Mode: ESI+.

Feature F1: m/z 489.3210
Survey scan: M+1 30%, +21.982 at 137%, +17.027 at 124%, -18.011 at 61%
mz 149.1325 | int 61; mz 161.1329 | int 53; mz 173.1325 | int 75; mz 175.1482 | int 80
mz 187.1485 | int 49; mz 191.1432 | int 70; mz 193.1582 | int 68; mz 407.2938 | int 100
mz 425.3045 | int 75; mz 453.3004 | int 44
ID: Composition C29H45O6+; not identified further. Elutes at 14.1 min. CE 30.
Assigned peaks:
453.3004 C29H41O4+ (2 H2O lost)
425.3045 C28H41O3+ (CH2O2 + H2O lost)
407.2938 C28H39O2+ (CH6O4 lost)
193.1582 C13H21O+
191.1432 C13H19O+
187.1485 C14H19+
175.1482 C13H19+
173.1325 C13H17+
161.1329 C12H17+
149.1325 C11H17+

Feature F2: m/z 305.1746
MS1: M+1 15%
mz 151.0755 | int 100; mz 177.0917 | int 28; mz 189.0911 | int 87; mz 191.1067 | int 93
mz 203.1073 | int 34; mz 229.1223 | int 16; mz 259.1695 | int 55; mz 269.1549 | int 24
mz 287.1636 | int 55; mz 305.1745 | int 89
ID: Composition C18H25O4+; not identified further. Elutes at 14.1 min. CE 30.
Assigned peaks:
305.1745 C18H25O4+ precursor
287.1636 C18H23O3+ (H2O lost)
259.1695 C17H23O2+ (CH2O2 lost)
229.1223 C15H17O2+ (C3H8O2 lost)
203.1073 C13H15O2+ (C5H10O2 lost)
191.1067 C12H15O2+ (C6H10O2 lost)
189.0911 C12H13O2+ (C6H12O2 lost)
177.0917 C11H13O2+ (C7H12O2 lost)
151.0755 C9H11O2+ (C9H14O2 lost)

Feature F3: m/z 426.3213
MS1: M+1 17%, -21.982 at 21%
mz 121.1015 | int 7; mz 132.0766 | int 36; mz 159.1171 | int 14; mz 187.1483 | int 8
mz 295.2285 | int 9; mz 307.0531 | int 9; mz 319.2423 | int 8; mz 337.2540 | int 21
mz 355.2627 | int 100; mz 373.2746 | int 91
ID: [M+NH4]+ of C24H40O5: cholic acid, CC(CCC(=O)O)C1CCC2C3C(O)CC4CC(O)CCC4(C)C3CC(O)C12C, or an isomer much like it. Class: Steroids and steroid derivatives. Elutes at 14.1 min. CE 30.
Assigned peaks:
373.2746 C24H37O3+ (2 H2O + NH3 lost)
355.2627 C24H35O2+ (H9NO3 lost)
337.2540 C24H33O+ (H11NO4 lost)
187.1483 C14H19+
159.1171 C12H15+
121.1015 C9H13+
Possible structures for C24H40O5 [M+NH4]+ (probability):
cholic acid, CC(CCC(=O)O)C1CCC2C3C(O)CC4CC(O)CCC4(C)C3CC(O)C12C: 36%
avicholic acid, CC(CCC(=O)O)C1C(O)CC2C3C(O)CC4CC(O)CCC4(C)C3CCC21C: 4%
something else: 60%

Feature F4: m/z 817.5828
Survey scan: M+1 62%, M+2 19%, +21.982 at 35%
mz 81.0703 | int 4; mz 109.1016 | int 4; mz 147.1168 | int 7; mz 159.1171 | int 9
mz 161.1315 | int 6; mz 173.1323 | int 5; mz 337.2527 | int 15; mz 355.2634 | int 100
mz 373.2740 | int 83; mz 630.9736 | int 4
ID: Composition C48H81O10+; not identified further. Class: Steroids and steroid derivatives. Elutes at 14.1 min. CE 30.
Assigned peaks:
373.2740 C24H37O3+
355.2634 C24H35O2+
337.2527 C24H33O+
173.1323 C13H17+
159.1171 C12H15+
147.1168 C11H15+
109.1016 C8H13+
81.0703 C6H9+
Possible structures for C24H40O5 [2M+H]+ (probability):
Muricholic acid, CC(CCC(=O)O)C1CCC2C3C(O)C(O)C4CC(O)CCC4(C)C3CCC12C: 30%
3a,4b,7a-trihydroxy-5b-cholanoic acid, CC(CCC(=O)O)C1CCC2C3C(O)CC4C(O)C(O)CCC4(C)C3CCC12C: 3%
something else: 67%

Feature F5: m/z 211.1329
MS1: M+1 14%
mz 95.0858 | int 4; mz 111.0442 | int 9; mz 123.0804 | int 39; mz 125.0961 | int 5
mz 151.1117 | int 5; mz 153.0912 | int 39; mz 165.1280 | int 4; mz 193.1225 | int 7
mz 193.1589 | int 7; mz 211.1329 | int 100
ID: Composition C12H19O3+; not identified further. Elutes at 14.1 min. CE 30.
Assigned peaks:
211.1329 C12H19O3+ precursor
193.1225 C12H17O2+ (H2O lost)
165.1280 C11H17O+ (CH2O2 lost)
153.0912 C9H13O2+ (C3H6O lost)
151.1117 C10H15O+ (C2H4O2 lost)
125.0961 C8H13O+ (C4H6O2 lost)
123.0804 C8H11O+ (C4H8O2 lost)
111.0442 C6H7O2+ (C6H12O lost)
95.0858 C7H11+ (C5H8O3 lost)

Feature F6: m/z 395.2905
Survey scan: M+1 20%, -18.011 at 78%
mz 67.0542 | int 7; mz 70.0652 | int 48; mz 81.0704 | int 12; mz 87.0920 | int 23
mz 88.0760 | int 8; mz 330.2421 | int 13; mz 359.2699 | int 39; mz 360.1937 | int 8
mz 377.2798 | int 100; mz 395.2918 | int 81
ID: Composition C22H39N2O4+; not identified further. Elutes at 14.1 min. CE 30.
Assigned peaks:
395.2918 C22H39N2O4+ precursor
377.2798 C22H37N2O3+ (H2O lost)
359.2699 C22H35N2O2+ (2 H2O lost)
330.2421 C21H32NO2+ (CH7NO2 lost)
88.0760 C4H10NO+
87.0920 C4H11N2+
81.0704 C6H9+
70.0652 C4H8N+
67.0542 C5H7+

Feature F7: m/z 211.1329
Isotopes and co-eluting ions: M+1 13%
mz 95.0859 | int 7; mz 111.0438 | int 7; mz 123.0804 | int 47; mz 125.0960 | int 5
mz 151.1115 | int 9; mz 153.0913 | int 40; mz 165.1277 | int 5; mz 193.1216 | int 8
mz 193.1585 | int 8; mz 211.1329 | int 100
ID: Composition C12H19O3+; not identified further. Elutes at 14.2 min. CE 30.
Assigned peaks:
211.1329 C12H19O3+ precursor
193.1216 C12H17O2+ (H2O lost)
165.1277 C11H17O+ (CH2O2 lost)
153.0913 C9H13O2+ (C3H6O lost)
151.1115 C10H15O+ (C2H4O2 lost)
125.0960 C8H13O+ (C4H6O2 lost)
123.0804 C8H11O+ (C4H8O2 lost)
111.0438 C6H7O2+ (C6H12O lost)
95.0859 C7H11+ (C5H8O3 lost)

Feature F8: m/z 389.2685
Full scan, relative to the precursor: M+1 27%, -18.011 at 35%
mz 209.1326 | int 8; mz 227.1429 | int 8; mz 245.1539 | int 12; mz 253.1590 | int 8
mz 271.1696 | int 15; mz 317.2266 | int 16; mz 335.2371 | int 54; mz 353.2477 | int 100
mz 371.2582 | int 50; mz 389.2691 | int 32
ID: Composition C24H37O4+; not identified further. Class: Steroids and steroid derivatives. Elutes at 14.2 min. CE 30.
Assigned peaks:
389.2691 C24H37O4+ precursor
371.2582 C24H35O3+ (H2O lost)
353.2477 C24H33O2+ (2 H2O lost)
335.2371 C24H31O+ (3 H2O lost)
317.2266 C24H29+ (H8O4 lost)
271.1696 C18H23O2+ (C6H14O2 lost)
245.1539 C16H21O2+ (C8H16O2 lost)
227.1429 C16H19O+ (C8H18O3 lost)
209.1326 C16H17+ (C8H20O4 lost)

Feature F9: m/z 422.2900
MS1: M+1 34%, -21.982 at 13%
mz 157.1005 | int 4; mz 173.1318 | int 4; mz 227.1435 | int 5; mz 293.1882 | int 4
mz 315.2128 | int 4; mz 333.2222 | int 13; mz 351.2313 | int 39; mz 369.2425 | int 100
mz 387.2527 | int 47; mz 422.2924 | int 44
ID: Composition C24H40NO5+; not identified further. Class: Steroids and steroid derivatives. Elutes at 14.2 min. CE 30.
Assigned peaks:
422.2924 C24H40NO5+ precursor
387.2527 C24H35O4+ (H2O + NH3 lost)
369.2425 C24H33O3+ (2 H2O + NH3 lost)
351.2313 C24H31O2+ (H9NO3 lost)
333.2222 C24H29O+ (H11NO4 lost)
227.1435 C16H19O+ (C8H21NO4 lost)
173.1318 C13H17+

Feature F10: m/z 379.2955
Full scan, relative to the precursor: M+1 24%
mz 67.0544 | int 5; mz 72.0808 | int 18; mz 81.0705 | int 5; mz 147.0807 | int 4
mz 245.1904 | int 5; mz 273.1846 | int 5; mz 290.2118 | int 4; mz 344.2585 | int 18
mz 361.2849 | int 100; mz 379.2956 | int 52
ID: Likely formula C22H38N2O3 ([M+H]+, ion C22H39N2O3+). Elutes at 14.2 min. CE 30.
Assigned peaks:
379.2956 C22H39N2O3+ precursor
361.2849 C22H37N2O2+ (H2O lost)
344.2585 C22H34NO2+ (H2O + NH3 lost)
290.2118 C18H28NO2+ (C4H11NO lost)
245.1904 C17H25O+ (C5H14N2O2 lost)
147.0807 C10H11O+
81.0705 C6H9+
72.0808 C4H10N+
67.0544 C5H7+

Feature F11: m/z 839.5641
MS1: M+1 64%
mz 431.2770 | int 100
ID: Composition C48H80NaO10+; not identified further. Class: Steroids and steroid derivatives. Elutes at 14.2 min. CE 30.
Assigned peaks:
431.2770 C24H40NaO5+

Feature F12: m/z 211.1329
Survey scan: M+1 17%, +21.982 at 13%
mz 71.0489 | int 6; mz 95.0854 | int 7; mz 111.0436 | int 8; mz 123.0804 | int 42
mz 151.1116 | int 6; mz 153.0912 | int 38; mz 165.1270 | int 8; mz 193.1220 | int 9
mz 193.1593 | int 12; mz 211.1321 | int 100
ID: Likely formula C12H18O3 ([M+H]+, ion C12H19O3+). Elutes at 14.3 min. CE 30.
Assigned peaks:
211.1321 C12H19O3+ precursor
193.1220 C12H17O2+ (H2O lost)
165.1270 C11H17O+ (CH2O2 lost)
153.0912 C9H13O2+ (C3H6O lost)
151.1116 C10H15O+ (C2H4O2 lost)
123.0804 C8H11O+ (C4H8O2 lost)
111.0436 C6H7O2+ (C6H12O lost)
95.0854 C7H11+ (C5H8O3 lost)
71.0489 C4H7O+ (C8H12O2 lost)

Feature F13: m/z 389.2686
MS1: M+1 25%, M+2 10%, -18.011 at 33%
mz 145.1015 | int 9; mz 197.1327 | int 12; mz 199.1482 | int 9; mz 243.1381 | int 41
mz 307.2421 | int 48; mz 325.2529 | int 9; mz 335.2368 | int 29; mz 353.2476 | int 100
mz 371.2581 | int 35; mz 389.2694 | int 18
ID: Composition C24H37O4+; not identified further. Class: Steroids and steroid derivatives. Elutes at 14.3 min. CE 30.
Assigned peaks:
389.2694 C24H37O4+ precursor
371.2581 C24H35O3+ (H2O lost)
353.2476 C24H33O2+ (2 H2O lost)
335.2368 C24H31O+ (3 H2O lost)
325.2529 C23H33O+ (CH2O2 + H2O lost)
307.2421 C23H31+ (CH6O4 lost)
243.1381 C16H19O2+ (C8H18O2 lost)
199.1482 C15H19+ (C9H18O4 lost)
197.1327 C15H17+ (C9H20O4 lost)
145.1015 C11H13+

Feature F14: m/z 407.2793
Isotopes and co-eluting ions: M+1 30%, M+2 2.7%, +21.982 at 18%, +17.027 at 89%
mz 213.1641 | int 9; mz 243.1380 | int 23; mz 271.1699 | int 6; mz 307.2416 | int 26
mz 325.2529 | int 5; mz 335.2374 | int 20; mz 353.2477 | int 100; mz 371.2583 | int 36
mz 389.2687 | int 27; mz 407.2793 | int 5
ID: C24H38O5, seen as [M+H]+. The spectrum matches 3-alpha-7-beta-12-keto, CC(CCC(=O)O)C1CCC2C3C(O)CC4CC(O)CCC4(C)C3CC(=O)C12C (MSI level 2). Compound class: Lipids and lipid-like molecules / Steroids and steroid derivatives. Elutes at 14.3 min. CE 30.
Assigned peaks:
407.2793 C24H39O5+ precursor
389.2687 C24H37O4+ (H2O lost)
371.2583 C24H35O3+ (2 H2O lost)
353.2477 C24H33O2+ (3 H2O lost)
335.2374 C24H31O+ (H8O4 lost)
325.2529 C23H33O+ (CH6O4 lost)
307.2416 C23H31+ (CH8O5 lost)
213.1641 C16H21+ (C8H18O5 lost)

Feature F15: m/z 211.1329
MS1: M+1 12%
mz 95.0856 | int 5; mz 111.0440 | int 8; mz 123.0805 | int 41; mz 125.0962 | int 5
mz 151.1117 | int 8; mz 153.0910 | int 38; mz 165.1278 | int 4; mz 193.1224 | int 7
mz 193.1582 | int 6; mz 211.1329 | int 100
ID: Composition C12H19O3+; not identified further. Elutes at 14.3 min. CE 30.
Assigned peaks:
211.1329 C12H19O3+ precursor
193.1224 C12H17O2+ (H2O lost)
165.1278 C11H17O+ (CH2O2 lost)
153.0910 C9H13O2+ (C3H6O lost)
151.1117 C10H15O+ (C2H4O2 lost)
125.0962 C8H13O+ (C4H6O2 lost)
123.0805 C8H11O+ (C4H8O2 lost)
111.0440 C6H7O2+ (C6H12O lost)
95.0856 C7H11+ (C5H8O3 lost)

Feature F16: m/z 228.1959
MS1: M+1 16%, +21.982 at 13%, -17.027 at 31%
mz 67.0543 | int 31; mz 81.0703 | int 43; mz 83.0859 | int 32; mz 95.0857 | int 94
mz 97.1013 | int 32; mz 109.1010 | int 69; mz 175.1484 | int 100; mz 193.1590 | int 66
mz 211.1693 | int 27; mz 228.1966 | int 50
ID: Composition C13H26NO2+; not identified further. Class: Fatty Acyls. Elutes at 14.3 min. CE 30.
Assigned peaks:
228.1966 C13H26NO2+ precursor
211.1693 C13H23O2+ (NH3 lost)
193.1590 C13H21O+ (H2O + NH3 lost)
175.1484 C13H19+ (2 H2O + NH3 lost)
109.1010 C8H13+ (C5H13NO2 lost)
97.1013 C7H13+ (C6H13NO2 lost)
95.0857 C7H11+ (C6H15NO2 lost)
83.0859 C6H11+ (C7H15NO2 lost)
81.0703 C6H9+ (C7H17NO2 lost)
67.0543 C5H7+ (C8H19NO2 lost)

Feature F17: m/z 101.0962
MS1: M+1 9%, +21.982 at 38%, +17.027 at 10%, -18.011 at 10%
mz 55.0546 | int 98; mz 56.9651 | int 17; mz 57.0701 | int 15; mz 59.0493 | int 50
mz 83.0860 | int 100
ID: Likely formula C6H12O ([M+H]+, ion C6H13O+). Elutes at 14.3 min. CE 30.
Assigned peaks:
83.0860 C6H11+ (H2O lost)
59.0493 C3H7O+ (C3H6 lost)
57.0701 C4H9+ (C2H4O lost)
55.0546 C4H7+ (C2H6O lost)

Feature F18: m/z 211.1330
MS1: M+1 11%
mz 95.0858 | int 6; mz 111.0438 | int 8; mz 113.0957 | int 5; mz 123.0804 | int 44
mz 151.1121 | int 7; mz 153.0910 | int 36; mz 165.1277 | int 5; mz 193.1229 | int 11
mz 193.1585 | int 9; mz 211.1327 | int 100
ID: Composition C12H19O3+; not identified further. Elutes at 14.4 min. CE 30.
Assigned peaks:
211.1327 C12H19O3+ precursor
193.1229 C12H17O2+ (H2O lost)
165.1277 C11H17O+ (CH2O2 lost)
153.0910 C9H13O2+ (C3H6O lost)
151.1121 C10H15O+ (C2H4O2 lost)
123.0804 C8H11O+ (C4H8O2 lost)
113.0957 C7H13O+ (C5H6O2 lost)
111.0438 C6H7O2+ (C6H12O lost)
95.0858 C7H11+ (C5H8O3 lost)

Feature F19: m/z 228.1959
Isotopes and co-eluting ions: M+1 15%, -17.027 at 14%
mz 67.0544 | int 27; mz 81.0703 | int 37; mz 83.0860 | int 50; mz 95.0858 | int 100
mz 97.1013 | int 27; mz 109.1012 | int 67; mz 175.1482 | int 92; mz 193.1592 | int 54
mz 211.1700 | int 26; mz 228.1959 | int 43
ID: Composition C13H26NO2+; not identified further. Class: Fatty Acyls. Elutes at 14.4 min. CE 30.
Assigned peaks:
228.1959 C13H26NO2+ precursor
211.1700 C13H23O2+ (NH3 lost)
193.1592 C13H21O+ (H2O + NH3 lost)
175.1482 C13H19+ (2 H2O + NH3 lost)
109.1012 C8H13+ (C5H13NO2 lost)
97.1013 C7H13+ (C6H13NO2 lost)
95.0858 C7H11+ (C6H15NO2 lost)
83.0860 C6H11+ (C7H15NO2 lost)
81.0703 C6H9+ (C7H17NO2 lost)
67.0544 C5H7+ (C8H19NO2 lost)

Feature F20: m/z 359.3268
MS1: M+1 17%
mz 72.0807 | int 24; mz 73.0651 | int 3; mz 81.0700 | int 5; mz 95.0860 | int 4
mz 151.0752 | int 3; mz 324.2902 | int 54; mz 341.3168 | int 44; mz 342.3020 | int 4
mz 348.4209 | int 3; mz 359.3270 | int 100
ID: Likely formula C20H42N2O3 ([M+H]+, ion C20H43N2O3+). Class: Fatty Acyls. Elutes at 14.4 min. CE 30.
Assigned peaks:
359.3270 C20H43N2O3+ precursor
341.3168 C20H41N2O2+ (H2O lost)
324.2902 C20H38NO2+ (H2O + NH3 lost)
151.0752 C9H11O2+
95.0860 C7H11+
81.0700 C6H9+
73.0651 C4H9O+
72.0807 C4H10N+
Possible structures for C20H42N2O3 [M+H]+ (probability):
NCCCCNC(=O)CCCCCCCCC(O)CCCCCCO (in silico): 7%
NCCCCNC(=O)CCCCCCCC(O)CCCCCCCO (in silico): 6%
something else: 87%

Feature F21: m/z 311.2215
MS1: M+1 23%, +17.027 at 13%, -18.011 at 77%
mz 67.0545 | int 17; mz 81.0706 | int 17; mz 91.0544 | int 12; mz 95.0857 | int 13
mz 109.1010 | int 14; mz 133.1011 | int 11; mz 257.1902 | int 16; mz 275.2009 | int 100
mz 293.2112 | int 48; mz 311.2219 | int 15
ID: Composition C18H31O4+; not identified further. Class: Fatty Acyls. Elutes at 14.4 min. CE 30.
Assigned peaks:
311.2219 C18H31O4+ precursor
293.2112 C18H29O3+ (H2O lost)
275.2009 C18H27O2+ (2 H2O lost)
257.1902 C18H25O+ (3 H2O lost)
133.1011 C10H13+ (C8H18O4 lost)
109.1010 C8H13+
95.0857 C7H11+
91.0544 C7H7+
81.0706 C6H9+
67.0545 C5H7+

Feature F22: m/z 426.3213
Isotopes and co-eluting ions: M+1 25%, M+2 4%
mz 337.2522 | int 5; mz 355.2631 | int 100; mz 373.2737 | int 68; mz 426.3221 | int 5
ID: [M+NH4]+ of cholic acid (C24H40O5); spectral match. C1C2C(C(O)CC3CC(O)CCC32C)C2CCC(C(C)CCC(=O)O)C2(C)C1O. Class: Lipids and lipid-like molecules > Steroids and steroid derivatives. Elutes at 14.5 min. CE 30.
Assigned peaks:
426.3221 C24H44NO5+ precursor
373.2737 C24H37O3+ (2 H2O + NH3 lost)
355.2631 C24H35O2+ (H9NO3 lost)
337.2522 C24H33O+ (H11NO4 lost)

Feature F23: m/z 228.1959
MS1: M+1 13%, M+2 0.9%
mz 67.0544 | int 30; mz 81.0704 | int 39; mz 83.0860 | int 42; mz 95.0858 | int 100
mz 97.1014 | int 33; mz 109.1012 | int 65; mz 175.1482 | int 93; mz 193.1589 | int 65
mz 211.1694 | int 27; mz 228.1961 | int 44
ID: Composition C13H26NO2+; not identified further. Class: Fatty Acyls. Elutes at 14.5 min. CE 30.
Assigned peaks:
228.1961 C13H26NO2+ precursor
211.1694 C13H23O2+ (NH3 lost)
193.1589 C13H21O+ (H2O + NH3 lost)
175.1482 C13H19+ (2 H2O + NH3 lost)
109.1012 C8H13+ (C5H13NO2 lost)
97.1014 C7H13+ (C6H13NO2 lost)
95.0858 C7H11+ (C6H15NO2 lost)
83.0860 C6H11+ (C7H15NO2 lost)
81.0704 C6H9+ (C7H17NO2 lost)
67.0544 C5H7+ (C8H19NO2 lost)

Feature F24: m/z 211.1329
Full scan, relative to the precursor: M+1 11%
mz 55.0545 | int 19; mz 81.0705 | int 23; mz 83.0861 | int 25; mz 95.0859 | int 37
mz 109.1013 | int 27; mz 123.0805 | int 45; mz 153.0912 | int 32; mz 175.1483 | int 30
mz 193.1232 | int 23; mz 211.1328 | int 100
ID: Composition C12H19O3+; not identified further. Elutes at 14.5 min. CE 30.
Assigned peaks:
211.1328 C12H19O3+ precursor
193.1232 C12H17O2+ (H2O lost)
153.0912 C9H13O2+ (C3H6O lost)
123.0805 C8H11O+ (C4H8O2 lost)
109.1013 C8H13+ (C4H6O3 lost)
95.0859 C7H11+ (C5H8O3 lost)
83.0861 C6H11+ (C6H8O3 lost)
81.0705 C6H9+ (C6H10O3 lost)
55.0545 C4H7+ (C8H12O3 lost)

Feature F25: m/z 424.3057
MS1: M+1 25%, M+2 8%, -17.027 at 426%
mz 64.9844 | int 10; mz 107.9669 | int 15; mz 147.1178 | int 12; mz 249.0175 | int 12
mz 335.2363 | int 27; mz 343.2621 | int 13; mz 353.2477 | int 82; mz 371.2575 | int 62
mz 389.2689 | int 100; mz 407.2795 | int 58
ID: Likely formula C24H38O5 ([M+NH4]+, ion C24H42NO5+). Class: Steroids and steroid derivatives. Elutes at 14.5 min. CE 30.
Assigned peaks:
407.2795 C24H39O5+ (NH3 lost)
389.2689 C24H37O4+ (H2O + NH3 lost)
371.2575 C24H35O3+ (2 H2O + NH3 lost)
353.2477 C24H33O2+ (H9NO3 lost)
335.2363 C24H31O+ (H11NO4 lost)
147.1178 C11H15+
Possible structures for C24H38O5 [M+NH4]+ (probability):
3-alpha-7-beta-12-keto, CC(CCC(=O)O)C1CCC2C3C(O)CC4CC(O)CCC4(C)C3CC(=O)C12C: 9%
3alpha,12beta-Dihydroxy-11-oxo-5beta-cholan-24-oic Acid, CC(CCC(=O)O)C1CCC2C3CCC4CC(O)CCC4(C)C3C(=O)C(O)C12C: 9%
CC1CC(=O)C(C)(CCC(=O)O)C2CCC3(C)C(C(C)CCC(=O)O)CCC3C12: 5%
CC(CCC(=O)O)C1CCC2C3C(O)C(=O)C4CC(O)CCC4(C)C3CCC12C: 4%
2beta,3beta-Dihydroxy-6-oxo-5alpha-cholan-24-oic Acid, CC(CCC(=O)O)C1CCC2C3CC(=O)C4CC(O)C(O)CC4(C)C3CCC12C: 3%
something else: 70%

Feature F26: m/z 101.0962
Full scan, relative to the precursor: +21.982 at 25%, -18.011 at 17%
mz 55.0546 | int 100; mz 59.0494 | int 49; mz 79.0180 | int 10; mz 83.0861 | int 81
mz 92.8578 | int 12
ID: Likely formula C6H12O ([M+H]+, ion C6H13O+). Elutes at 14.5 min. CE 30.
Assigned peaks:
83.0861 C6H11+ (H2O lost)
59.0494 C3H7O+ (C3H6 lost)
55.0546 C4H7+ (C2H6O lost)

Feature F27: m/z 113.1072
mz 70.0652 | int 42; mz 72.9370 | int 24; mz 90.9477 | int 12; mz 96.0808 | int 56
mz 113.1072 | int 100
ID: Composition C6H13N2+; not identified further. Elutes at 14.5 min. CE 30.
Assigned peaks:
113.1072 C6H13N2+ precursor
96.0808 C6H10N+ (NH3 lost)
70.0652 C4H8N+ (C2H5N lost)

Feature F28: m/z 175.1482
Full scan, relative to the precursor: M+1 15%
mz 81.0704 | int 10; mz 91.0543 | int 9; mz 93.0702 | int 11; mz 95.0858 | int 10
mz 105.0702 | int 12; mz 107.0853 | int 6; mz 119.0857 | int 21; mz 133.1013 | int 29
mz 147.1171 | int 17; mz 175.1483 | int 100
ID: Composition C13H19+; not identified further. Elutes at 14.5 min. CE 30.
Assigned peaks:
175.1483 C13H19+ precursor
147.1171 C11H15+ (C2H4 lost)
133.1013 C10H13+ (C3H6 lost)
119.0857 C9H11+ (C4H8 lost)
107.0853 C8H11+ (C5H8 lost)
105.0702 C8H9+ (C5H10 lost)
95.0858 C7H11+ (C6H8 lost)
93.0702 C7H9+ (C6H10 lost)
91.0543 C7H7+ (C6H12 lost)
81.0704 C6H9+ (C7H10 lost)

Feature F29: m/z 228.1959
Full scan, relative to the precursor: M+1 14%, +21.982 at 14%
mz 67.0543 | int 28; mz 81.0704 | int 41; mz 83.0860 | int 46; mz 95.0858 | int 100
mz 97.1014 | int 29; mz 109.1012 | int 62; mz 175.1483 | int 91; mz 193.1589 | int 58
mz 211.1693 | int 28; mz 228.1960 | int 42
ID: Composition C13H26NO2+; not identified further. Class: Fatty Acyls. Elutes at 14.6 min. CE 30.
Assigned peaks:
228.1960 C13H26NO2+ precursor
211.1693 C13H23O2+ (NH3 lost)
193.1589 C13H21O+ (H2O + NH3 lost)
175.1483 C13H19+ (2 H2O + NH3 lost)
109.1012 C8H13+ (C5H13NO2 lost)
97.1014 C7H13+ (C6H13NO2 lost)
95.0858 C7H11+ (C6H15NO2 lost)
83.0860 C6H11+ (C7H15NO2 lost)
81.0704 C6H9+ (C7H17NO2 lost)
67.0543 C5H7+ (C8H19NO2 lost)

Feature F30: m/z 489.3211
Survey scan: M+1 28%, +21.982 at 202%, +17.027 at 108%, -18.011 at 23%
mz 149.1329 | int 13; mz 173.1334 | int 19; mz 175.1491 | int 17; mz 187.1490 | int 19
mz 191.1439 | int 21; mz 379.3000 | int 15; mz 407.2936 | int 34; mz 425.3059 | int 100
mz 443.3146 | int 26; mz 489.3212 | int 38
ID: Composition C29H45O6+; not identified further. Elutes at 14.6 min. CE 30.
Assigned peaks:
489.3212 C29H45O6+ precursor
425.3059 C28H41O3+ (CH2O2 + H2O lost)
407.2936 C28H39O2+ (CH6O4 lost)
379.3000 C27H39O+ (C2H6O5 lost)
191.1439 C13H19O+
187.1490 C14H19+
175.1491 C13H19+
173.1334 C13H17+
149.1329 C11H17+
Possible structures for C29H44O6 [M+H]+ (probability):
CC1(C)CCC2(C(=O)O)CCC3=C(CCC4C3(C)CCC3C4(C)CC(O)C(O)C3(C)C(=O)O)C2C1: 43%
CC1CCC2(C(=O)O)CCC3(C)C(=CCC4C5CCC(O)C(C)(C(=O)O)C5CCC43C)C2C1(C)O: 5%
something else: 52%

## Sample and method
Mass spectrometer: Thermo Q Exactive Orbitrap
Preparation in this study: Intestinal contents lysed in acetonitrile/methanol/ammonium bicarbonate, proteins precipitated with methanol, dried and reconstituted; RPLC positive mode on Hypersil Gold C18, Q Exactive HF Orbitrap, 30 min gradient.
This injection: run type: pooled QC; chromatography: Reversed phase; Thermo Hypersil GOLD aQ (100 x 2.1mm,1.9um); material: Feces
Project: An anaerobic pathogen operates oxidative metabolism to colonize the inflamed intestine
